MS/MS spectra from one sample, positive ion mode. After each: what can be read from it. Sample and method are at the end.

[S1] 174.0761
strong (>30%): 57.0341 [C3H5O+] 174.0760 [C7H12NO4+ (precursor)] 148.0966 146.0810 [C6H12NO3+ (CO lost)] 104.0709 [C4H10NO2+ (C3H2O2 lost)] 128.9508
medium (5-30%): 132.0806 128.0707 [C6H10NO2+ (CH2O2 lost)] 86.0604 [C4H8NO+ (C3H4O3 lost)] 158.0815 125.0023 146.9608 56.0501 [C3H6N+] 151.9372 132.0656 [C5H10NO3+ (C2H2O lost)] 55.9350 131.0854 119.0855
Best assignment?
The ion is C7H12NO4+. Estimated probability 0.98. Elutes at 175 s.

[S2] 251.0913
strong (>30%): 251.0914 [C13H15O5+ (precursor)] 221.0443 [C11H9O5+ (C2H6 lost)] 59.0498 [C3H7O+] 236.0679 [C12H12O5+•]
medium (5-30%): 93.0704 [C7H9+] 81.0704 [C6H9+] 175.1118 95.0858 [C7H11+] 133.1012 [C10H13+] 119.0857 [C9H11+] 107.0856 [C8H11+] 123.0809 [C8H11O+] 71.0498 [C4H7O+] 99.0444 [C5H7O2+] 109.0650 [C7H9O+] 135.0808 [C9H11O+] 85.0651 [C5H9O+] 105.0701 [C8H9+]
Best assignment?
C13H15O5+; most likely C13H14O5 as [M+H]+. No structure assigned. Estimated probability 0.96. Elutes at 169 s.

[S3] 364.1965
strong (>30%): 167.1065 [C10H15O2+]
medium (5-30%): 74.0970 168.1098 81.0704 [C6H9+] 139.1117 [C9H15O+]
weak (<5%): 87.0445 [C4H7O2+] 95.0860 220.0147 121.1012
Best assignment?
C16H30NO8+; most likely C16H26O8 as [M+NH4]+. No structure assigned. Estimated probability 0.97. Elutes at 175 s.

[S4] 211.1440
strong (>30%): 211.1440 [C11H19N2O2+ (precursor)] 86.0969 [C5H12N+] 70.0657 [C4H8N+] 119.0605
medium (5-30%): 94.0655 98.0603 [C5H8NO+] 195.0915 183.1491 [C10H19N2O+ (CO lost)] 114.0914 [C6H12NO+ (C5H7NO lost)] 138.1277 [C9H16N+ (C2H3NO2 lost)] 205.9268 187.9167
weak (<5%): 87.1001 71.0690 120.0638 72.0449 [C3H6NO+] 81.0703 153.0908
What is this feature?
[M+H]+ of C11H18N2O2. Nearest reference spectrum Cyclo(proline-leucine), CC(C)CC1N=C(O)C2CCCN2C1=O; the fit is partial, so an isomer is as likely. (Organic acids and derivatives / Carboxylic acids and derivatives). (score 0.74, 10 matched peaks). Elutes at 136 s.

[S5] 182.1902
strong (>30%): 182.1902 [C12H24N+ (precursor)]
medium (5-30%): 100.1124 [C6H14N+ (C6H10 lost)] 83.0860 [C6H11+ (C6H13N lost)] 55.0549 [C4H7+]
weak (<5%): 101.1156 84.0893 113.9637
Identity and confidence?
The ion is C12H24N+. Class: Organonitrogen compounds. Estimated probability 1.00. Elutes at 163 s.

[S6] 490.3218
strong (>30%): 74.0969 59.0498 [C3H7O+] 89.0602 [C4H9O2+] 103.0756 [C5H11O2+]
medium (5-30%): 133.0855 [C6H13O3+] 87.0446 [C4H7O2+] 57.0704 [C4H9+] 303.3368 262.2504 104.9471
What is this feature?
The ion is C21H48NO11+. Class: Organooxygen compounds. Estimated probability 0.92. Elutes at 137 s.

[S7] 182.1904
strong (>30%): 182.1902 [C12H24N+ (precursor)]
medium (5-30%): 100.1124 [C6H14N+ (C6H10 lost)] 83.0860 [C6H11+ (C6H13N lost)] 113.9639 55.0549 [C4H7+]
weak (<5%): 72.9377 131.9744 159.9692 176.9730 101.1156 141.9583 56.9429 90.9480 97.9692 139.9818 84.0894 98.9846 116.9659
What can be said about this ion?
The ion is C12H24N+. Class: Organonitrogen compounds. Estimated probability 1.00. Elutes at 175 s.

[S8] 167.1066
strong (>30%): 167.1064 [C10H15O2+ (precursor)] 81.0704 [C6H9+ (C4H6O2 lost)] 84.9602 87.0445 [C4H7O2+ (C6H8 lost)] 116.9663 128.9507 139.9821 95.0859 [C7H11+ (C3H4O2 lost)] 121.1012 [C9H13+ (CH2O2 lost)]
medium (5-30%): 107.0858 [C8H11+ (C2H4O2 lost)] 139.1116 [C9H15O+ (CO lost)] 146.9613 93.0703 [C7H9+ (C3H6O2 lost)] 144.9606 149.0962 [C10H13O+ (H2O lost)] 109.0649 [C7H9O+ (C3H6O lost)] 79.0547 [C6H7+ (C4H8O2 lost)] 111.0442 [C6H7O2+ (C4H8 lost)]
Identity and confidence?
C10H15O2+; most likely C10H14O2 as [M+H]+. No structure assigned. Estimated probability 0.93. Elutes at 163 s.

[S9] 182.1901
strong (>30%): 182.1902 [C12H24N+ (precursor)]
medium (5-30%): 100.1124 [C6H14N+ (C6H10 lost)] 83.0860 [C6H11+ (C6H13N lost)] 55.0549 [C4H7+]
weak (<5%): 101.1157 84.0893
What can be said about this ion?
The ion is C12H24N+. Class: Organonitrogen compounds. Estimated probability 1.00. Elutes at 158 s.

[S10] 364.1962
strong (>30%): 167.1065 [C10H15O2+]
medium (5-30%): 74.0969 168.1092 81.0702 [C6H9+] 95.0857 [C7H11+] 139.1120 [C9H15O+]
weak (<5%): 69.0342 [C4H5O+] 107.0858 [C8H11+] 121.1013 [C9H13+] 87.0445 [C4H7O2+] 85.0652 [C5H9O+] 121.0646 [C8H9O+] 125.0602 135.0808 99.0445 151.0753 137.0597 173.0954
Best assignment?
The ion is C16H30NO8+. Estimated probability 1.00. Elutes at 158 s.

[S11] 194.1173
strong (>30%): 194.1172 [C11H16NO2+ (precursor)] 135.0439 [C8H7O2+ (C3H9N lost)] 135.1169 [C10H15+ (CHNO2 lost)] 179.1064 188.9247 107.0854 [C8H11+ (C3H5NO2 lost)] 170.9137 141.9701 133.1010 [C10H13+ (CH3NO2 lost)] 170.9735
medium (5-30%): 58.0658 [C3H8N+] 176.0703 93.0701 [C7H9+] 137.0958 [C9H13O+ (C2H3NO lost)] 142.9813 109.1014 [C8H13+ (C3H3NO2 lost)] 109.0650 [C7H9O+ (C4H7NO lost)] 105.0699 [C8H9+ (C3H7NO2 lost)]
Which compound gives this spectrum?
The ion is C11H16NO2+. Estimated probability 0.96. Elutes at 152 s.

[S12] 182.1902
strong (>30%): 182.1903 [C12H24N+ (precursor)]
medium (5-30%): 100.1124 [C6H14N+ (C6H10 lost)] 83.0860 [C6H11+ (C6H13N lost)] 55.0549 [C4H7+]
weak (<5%): 113.9639 72.9377 131.9743 101.1158 84.0893 159.9692 176.9735 139.9820 97.9693 56.9429 141.9588 90.9482
What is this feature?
The ion is C12H24N+. Class: Organonitrogen compounds. Estimated probability 1.00. Elutes at 169 s.

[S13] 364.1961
strong (>30%): 167.1066 [C10H15O2+] 74.0970
medium (5-30%): 81.0704 [C6H9+] 168.1098
weak (<5%): 139.1116 [C9H15O+] 95.0857 [C7H11+] 87.0443 57.0704 93.0700 121.1008 99.0440 109.0649 220.9229 107.0852 149.0959
Best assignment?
The ion is C16H30NO8+. Estimated probability 1.00. Elutes at 164 s.

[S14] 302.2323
strong (>30%): 74.0970
medium (5-30%): 57.0705 [C4H9+] 219.0573 226.8931 253.8795 81.0705 [C6H9+]
weak (<5%): 75.1001 119.0857 93.0704 208.8834 183.1165 121.1016 109.0651 107.0862 113.0599 157.1009 135.0800 175.1122
What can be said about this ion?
The ion is C16H32NO4+. Estimated probability 0.97. Elutes at 143 s.

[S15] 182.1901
strong (>30%): 182.1902 [C12H24N+ (precursor)]
medium (5-30%): 100.1124 [C6H14N+ (C6H10 lost)] 83.0860 [C6H11+ (C6H13N lost)] 55.0549 [C4H7+]
weak (<5%): 101.1157 84.0893
What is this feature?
The ion is C12H24N+. Class: Organonitrogen compounds. Estimated probability 1.00. Elutes at 153 s.

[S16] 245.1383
strong (>30%): 97.1016 [C7H13+] 125.0963 [C8H13O+] 105.0339 [C7H5O+] 189.1123 [C9H17O4+ (C3H4O lost)] 55.0549 [C4H7+] 83.0860 [C6H11+] 107.0858 [C8H11+] 57.0342 [C3H5O+]
medium (5-30%): 224.9274 67.0549 [C5H7+] 79.0547 [C6H7+] 135.0804 [C9H11O+] 187.1116 81.0704 [C6H9+] 145.1013 [C11H13+] 69.0340 [C4H5O+] 159.1165 131.0856 [C10H11+]
What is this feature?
The ion is C12H21O5+. Estimated probability 1.00. Elutes at 176 s.

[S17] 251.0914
strong (>30%): 251.0914 [C13H15O5+ (precursor)] 221.0445 [C11H9O5+ (C2H6 lost)] 236.0678 [C12H12O5+•]
medium (5-30%): 59.0498 [C3H7O+] 93.0702 [C7H9+] 123.0807 [C8H11O+] 109.0651 [C7H9O+] 125.0963 133.1011 [C10H13+] 175.1113 85.0654 [C5H9O+] 107.0859 [C8H11+] 95.0859 [C7H11+] 219.0647 81.0706 [C6H9+] 105.0703 [C8H9+] 99.0444 [C5H7O2+] 111.0806 [C7H11O+]
Which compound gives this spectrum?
C13H15O5+; most likely C13H14O5 as [M+H]+. No structure assigned. Estimated probability 0.96. Elutes at 175 s.

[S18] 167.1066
strong (>30%): 167.1065 [C10H15O2+ (precursor)] 81.0704 [C6H9+ (C4H6O2 lost)] 87.0445 [C4H7O2+ (C6H8 lost)] 95.0858 [C7H11+ (C3H4O2 lost)]
medium (5-30%): 139.1116 [C9H15O+ (CO lost)] 121.1013 [C9H13+ (CH2O2 lost)] 84.9601 93.0702 [C7H9+ (C3H6O2 lost)] 128.9507 116.9662 139.9821 107.0858 [C8H11+ (C2H4O2 lost)] 146.9613 67.0548 [C5H7+] 125.0599 [C7H9O2+ (C3H6 lost)] 111.0442 [C6H7O2+ (C4H8 lost)] 149.0961 [C10H13O+ (H2O lost)] 79.0547 [C6H7+ (C4H8O2 lost)]
What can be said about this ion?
C10H15O2+; most likely C10H14O2 as [M+H]+. No structure assigned. Estimated probability 0.96. Elutes at 180 s.

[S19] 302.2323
strong (>30%): 74.0970 [C4H12N+]
medium (5-30%): 57.0705 [C4H9+] 226.8936 253.8796
weak (<5%): 173.0956 95.0859 [C7H11+] 208.8830 99.0444 [C5H7O2+] 123.0807 [C8H11O+] 75.1003 149.0958 227.0813 90.9768 119.0856 107.0854 161.0954 71.0497 109.1009
Annotation?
The ion is C16H32NO4+. Estimated probability 0.95. Elutes at 138 s.

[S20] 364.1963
strong (>30%): 167.1066 [C10H15O2+]
medium (5-30%): 74.0970 168.1099 81.0704 [C6H9+] 139.1116 [C9H15O+]
weak (<5%): 95.0858 87.0444 57.0704 121.1012 99.0439 135.0807 123.0805
What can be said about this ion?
The ion is C16H30NO8+. Estimated probability 1.00. Elutes at 170 s.

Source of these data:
Source given for the study: environmental samples
Instrument: Q Exactive HF
Study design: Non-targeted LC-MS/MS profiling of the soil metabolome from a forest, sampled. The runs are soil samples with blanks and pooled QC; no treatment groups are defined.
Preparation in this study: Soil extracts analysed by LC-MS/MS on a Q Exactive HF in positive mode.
Method: positive mode LC-MS/MS, Q Exactive HF
Material: forest soil
Setting: forest
Title: Tuebingen Forest Soil Meta-Metabolome
Tags: Soil, Meta-Metabolome
